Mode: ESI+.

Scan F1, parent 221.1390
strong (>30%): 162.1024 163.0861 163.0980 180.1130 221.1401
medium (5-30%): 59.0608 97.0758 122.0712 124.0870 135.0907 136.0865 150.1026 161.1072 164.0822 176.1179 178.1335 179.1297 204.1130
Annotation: Assigned ions: 180.1130 C9H14N3O+, 163.0980 C8H11N4+, 163.0861 C9H11N2O+, 162.1024 C9H12N3+. Ion formula probably C11H17N4O+. RT 12.7 min.

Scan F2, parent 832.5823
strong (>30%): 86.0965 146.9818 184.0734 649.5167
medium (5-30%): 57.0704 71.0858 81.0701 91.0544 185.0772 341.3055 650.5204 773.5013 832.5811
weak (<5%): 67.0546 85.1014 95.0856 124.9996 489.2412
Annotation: Main product ions: 146.9818 C2H5NaO4P+, 86.0965 C5H12N+, 81.0701 C6H9+. Ion formula probably C46H84NNaO8P+. RT 9.9 min.

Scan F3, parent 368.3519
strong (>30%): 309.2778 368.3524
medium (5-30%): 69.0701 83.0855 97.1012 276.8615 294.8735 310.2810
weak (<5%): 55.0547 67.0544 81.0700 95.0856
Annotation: Fragments: 309.2778 C20H37O2+, 97.1012 C7H13+, 83.0855 C6H11+, 81.0700 C6H9+, 69.0701 C5H9+, 55.0547 C4H7+. C23H46NO2+; most likely C23H46NO2 as [M]+. No structure assigned. Class: Organonitrogen compounds. RT 7.5 min.

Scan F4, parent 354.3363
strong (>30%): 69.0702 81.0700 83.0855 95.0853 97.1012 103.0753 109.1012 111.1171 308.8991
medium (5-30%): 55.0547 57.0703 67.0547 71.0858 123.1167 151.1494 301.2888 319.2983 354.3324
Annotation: Peaks explained: 103.0753 C5H11O2+, 95.0853 C7H11+. Ion formula C22H44NO2+; adduct and structure open. RT 8.8 min.

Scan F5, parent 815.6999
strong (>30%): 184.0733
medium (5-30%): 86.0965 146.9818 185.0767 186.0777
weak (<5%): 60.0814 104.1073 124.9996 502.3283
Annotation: Main product ions: 184.0733 C5H15NO4P+, 124.9996 C2H6O4P+, 86.0965 C5H12N+. Lipid SM 42:1;O2 (C47H95N2O6P, [M+H]+); chains and positions are not fixed. RT 10.1 min.

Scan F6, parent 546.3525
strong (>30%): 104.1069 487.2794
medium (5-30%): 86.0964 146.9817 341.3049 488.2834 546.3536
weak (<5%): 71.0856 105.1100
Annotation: Assigned ions: 487.2794 C23H45NaO7P+, 146.9817 C2H5NaO4P+, 104.1069 C5H14NO+. Ion formula C26H54NNaO7P+; adduct and structure open. Class: Glycerophospholipids. RT 7.9 min.

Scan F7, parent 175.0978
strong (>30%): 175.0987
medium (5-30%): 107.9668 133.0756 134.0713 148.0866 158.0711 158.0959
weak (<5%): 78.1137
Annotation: Main product ions: 158.0711 C9H8N3+, 148.0866 C8H10N3+. C9H11N4+; most likely C9H10N4 as [M+H]+. No structure assigned. RT 10.7 min.
Chance of each structure for C9H10N4 [M+H]+: Cc1nc(N)nc2ccc(N)cc12 (in silico) 0.05 | Cc1ccc2nc(N)nc(C)c2n1 (in silico) 0.05 | not listed 0.90

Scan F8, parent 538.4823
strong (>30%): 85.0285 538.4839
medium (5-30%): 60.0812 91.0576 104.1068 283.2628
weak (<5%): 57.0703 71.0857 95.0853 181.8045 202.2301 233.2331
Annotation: Fragment formulas: 283.2628 C18H35O2+, 85.0285 C4H5O2+. Ion formula C33H64NO4+; adduct and structure open. Class: Fatty Acyls. RT 9.2 min.

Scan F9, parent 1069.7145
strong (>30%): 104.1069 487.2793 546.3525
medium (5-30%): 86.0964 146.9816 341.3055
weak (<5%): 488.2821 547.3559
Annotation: Fragments: 146.9816 C2H5NaO4P+, 104.1069 C5H14NO+, 86.0964 C5H12N+. Ion formula C52H108N2NaO14P2+; adduct and structure open. Class: Glycerophospholipids. RT 7.9 min.

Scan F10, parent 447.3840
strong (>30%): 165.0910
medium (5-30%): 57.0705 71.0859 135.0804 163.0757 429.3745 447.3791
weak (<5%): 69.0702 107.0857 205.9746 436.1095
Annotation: Ion formula C29H51O3+; adduct and structure open. RT 10.8 min.

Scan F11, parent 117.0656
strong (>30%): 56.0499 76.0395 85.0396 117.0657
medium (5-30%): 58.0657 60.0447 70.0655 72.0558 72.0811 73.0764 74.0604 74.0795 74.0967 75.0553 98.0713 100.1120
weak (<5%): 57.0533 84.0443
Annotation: Fragments: 85.0396 C3H5N2O+, 76.0395 C2H6NO2+, 75.0553 C2H7N2O+, 56.0499 C3H6N+. Ion formula C4H9N2O2+; adduct and structure open. RT 12.7 min.

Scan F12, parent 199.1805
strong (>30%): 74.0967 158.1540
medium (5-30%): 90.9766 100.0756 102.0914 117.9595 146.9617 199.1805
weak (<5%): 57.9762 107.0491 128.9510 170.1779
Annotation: Peaks explained: 158.1540 C9H20NO+, 74.0967 C4H12N+. Ion formula C11H23N2O+; adduct and structure open. Class: Organic carbonic acids and derivatives. RT 10.0 min.

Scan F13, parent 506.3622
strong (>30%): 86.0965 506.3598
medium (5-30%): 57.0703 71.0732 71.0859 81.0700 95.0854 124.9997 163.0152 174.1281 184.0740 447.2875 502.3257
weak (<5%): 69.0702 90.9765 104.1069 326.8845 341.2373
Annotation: Fragment formulas: 447.2875 C23H44O6P+, 163.0152 C5H8O4P+, 124.9997 C2H6O4P+, 86.0965 C5H12N+. Ion formula C26H53NO6P+; adduct and structure open. Class: Glycerophospholipids. RT 12.9 min.

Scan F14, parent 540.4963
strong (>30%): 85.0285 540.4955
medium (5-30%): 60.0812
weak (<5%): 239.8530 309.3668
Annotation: Assigned ions: 85.0285 C4H5O2+, 60.0812 C3H10N+. Ion formula C33H66NO4+; adduct and structure open. Class: Fatty Acyls. RT 9.5 min.

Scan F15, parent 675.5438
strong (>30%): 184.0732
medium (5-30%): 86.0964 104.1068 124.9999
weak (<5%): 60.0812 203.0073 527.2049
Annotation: Fragments: 184.0732 C5H15NO4P+, 124.9999 C2H6O4P+, 104.1068 C5H14NO+, 86.0964 C5H12N+. [M+H]+ of SM 32:1;O2, C37H75N2O6P (rule-based lipid annotation). Only the total of carbons and double bonds is known. RT 7.8 min.

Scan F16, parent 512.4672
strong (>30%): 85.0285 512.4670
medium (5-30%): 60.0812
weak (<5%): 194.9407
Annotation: Peaks explained: 85.0285 C4H5O2+, 60.0812 C3H10N+. Ion formula C31H62NO4+; adduct and structure open. Class: Fatty Acyls. RT 9.1 min.

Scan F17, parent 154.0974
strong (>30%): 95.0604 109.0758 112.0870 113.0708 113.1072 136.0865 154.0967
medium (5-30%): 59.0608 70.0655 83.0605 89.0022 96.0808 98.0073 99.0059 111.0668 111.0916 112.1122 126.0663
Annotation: Ion formula C7H12N3O+; adduct and structure open. RT 10.5 min.

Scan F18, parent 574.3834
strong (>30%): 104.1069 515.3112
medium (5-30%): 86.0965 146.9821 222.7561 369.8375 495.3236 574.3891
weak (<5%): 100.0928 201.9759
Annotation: Fragments: 515.3112 C25H49NaO7P+, 104.1069 C5H14NO+, 86.0965 C5H12N+. C28H58NNaO7P+; most likely C28H58NO7P as [M+Na]+. No structure assigned. Class: Glycerophospholipids. RT 8.6 min.

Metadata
Source: Homo sapiens
Acquired on: Q Exactive
Preparation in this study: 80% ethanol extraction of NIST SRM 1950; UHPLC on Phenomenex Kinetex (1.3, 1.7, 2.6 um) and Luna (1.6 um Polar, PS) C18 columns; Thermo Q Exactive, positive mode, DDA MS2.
This injection: material: serum (NIST SRM 1950); dose: dilution factor 5; extract: 80% ethanol; method: Kinetex 1.3 um C18
Project: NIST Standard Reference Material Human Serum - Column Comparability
